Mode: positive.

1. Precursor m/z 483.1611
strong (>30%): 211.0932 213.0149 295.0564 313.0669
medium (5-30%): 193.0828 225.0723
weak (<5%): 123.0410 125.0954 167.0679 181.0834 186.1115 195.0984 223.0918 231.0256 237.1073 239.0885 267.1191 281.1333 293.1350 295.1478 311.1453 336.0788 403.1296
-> No confident match or formula. RT 411 s.

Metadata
Source given for the study: environmental samples
Mass spectrometer: LTQ Orbitrap Elite
Material: sea spray aerosol on filter
Data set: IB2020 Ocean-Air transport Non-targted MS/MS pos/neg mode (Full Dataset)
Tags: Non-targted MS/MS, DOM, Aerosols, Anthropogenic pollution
